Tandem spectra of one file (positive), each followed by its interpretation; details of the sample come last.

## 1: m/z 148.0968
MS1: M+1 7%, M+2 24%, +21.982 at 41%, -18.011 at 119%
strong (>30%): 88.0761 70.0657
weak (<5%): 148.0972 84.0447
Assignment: The ion is C6H14NO3+. Class: Carboxylic acids and derivatives. (p = 1.00). It comes off at 90 s. Energy setting: 57.
Peak formulas, by exact mass: 70.0657 C4H8N+ (loss of C2H6O3); 84.0447 C4H6NO+ (loss of C2H8O2); 88.0761 C4H10NO+ (loss of C2H4O2); 148.0972 C6H14NO3+ precursor

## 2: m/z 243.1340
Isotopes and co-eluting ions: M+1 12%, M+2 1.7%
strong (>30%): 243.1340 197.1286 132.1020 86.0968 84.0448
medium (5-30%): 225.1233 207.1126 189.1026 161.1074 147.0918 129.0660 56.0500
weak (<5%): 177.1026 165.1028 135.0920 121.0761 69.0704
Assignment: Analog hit: Pyroglutamylvaline | CC(C)C(NC(=O)C1CCC(=O)N1)C(=O)O | [M+H]+ | delta +14.0157 | +CH2. That gives C11H18N2O4 ([M+H]+). Most simply one more CH2 (methylated form or homolog), position undetermined. The link is tentative. It comes off at 89 s. Energy setting: 57.
Peak formulas, by exact mass: 56.0500 C3H6N+ (loss of C8H13NO4); 69.0704 C5H9+ (loss of C6H10N2O4); 84.0448 C4H6NO+ (loss of C7H13NO3); 86.0968 C5H12N+ (loss of C6H7NO4); 129.0660 C5H9N2O2+ (loss of C6H10O2); 132.1020 C6H14NO2+ (loss of C5H5NO2); 197.1286 C10H17N2O2+ (loss of CH2O2); 225.1233 C11H17N2O3+ (loss of H2O); 243.1340 C11H19N2O4+ precursor

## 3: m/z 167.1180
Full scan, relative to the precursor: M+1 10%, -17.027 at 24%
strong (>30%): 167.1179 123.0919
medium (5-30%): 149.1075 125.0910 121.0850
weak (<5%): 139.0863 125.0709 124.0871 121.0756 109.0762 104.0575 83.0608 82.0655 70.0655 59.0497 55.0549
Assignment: The ion is C9H15N2O+. (p = 0.99). It comes off at 90 s. Energy setting: 57.
Peak formulas, by exact mass: 55.0549 C4H7+ (loss of C5H8N2O); 70.0655 C4H8N+ (loss of C5H7NO); 82.0655 C5H8N+ (loss of C4H7NO); 109.0762 C6H9N2+ (loss of C3H6O); 121.0756 C7H9N2+ (loss of C2H6O); 123.0919 C7H11N2+ (loss of C2H4O); 149.1075 C9H13N2+ (loss of H2O); 167.1179 C9H15N2O+ precursor

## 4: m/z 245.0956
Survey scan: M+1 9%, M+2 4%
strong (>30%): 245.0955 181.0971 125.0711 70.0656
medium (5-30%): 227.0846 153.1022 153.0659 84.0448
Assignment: The ion is C10H17N2O3S+. (p = 1.00). It comes off at 89 s. Energy setting: 57.
Peak formulas, by exact mass: 70.0656 C4H8N+ (loss of C6H9NO3S); 84.0448 C4H6NO+ (loss of C6H11NO2S); 125.0711 C6H9N2O+ (loss of C4H8O2S); 153.0659 C7H9N2O2+ (loss of C3H8OS); 153.1022 C8H13N2O+ (loss of C2H4O2S); 181.0971 C9H13N2O2+ (loss of CH4OS); 227.0846 C10H15N2O2S+ (loss of H2O); 245.0955 C10H17N2O3S+ precursor

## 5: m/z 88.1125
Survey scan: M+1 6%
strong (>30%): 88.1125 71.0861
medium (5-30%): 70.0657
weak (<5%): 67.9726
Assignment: The ion is C5H14N+. Class: Organonitrogen compounds. (p = 0.90). It comes off at 90 s. Energy setting: 57.
Peak formulas, by exact mass: 71.0861 C5H11+ (loss of NH3); 88.1125 C5H14N+ precursor

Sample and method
Acquired on: Thermo Q Exactive HF hybrid Orbitrap
Material: bacterial growth medium
Run type: medium control
Medium: Brain Heart Infusion
Dose: 20 µM
Treatment: Venlafaxinehydrochloride
Run details: sample source: bacterial growth media
Project: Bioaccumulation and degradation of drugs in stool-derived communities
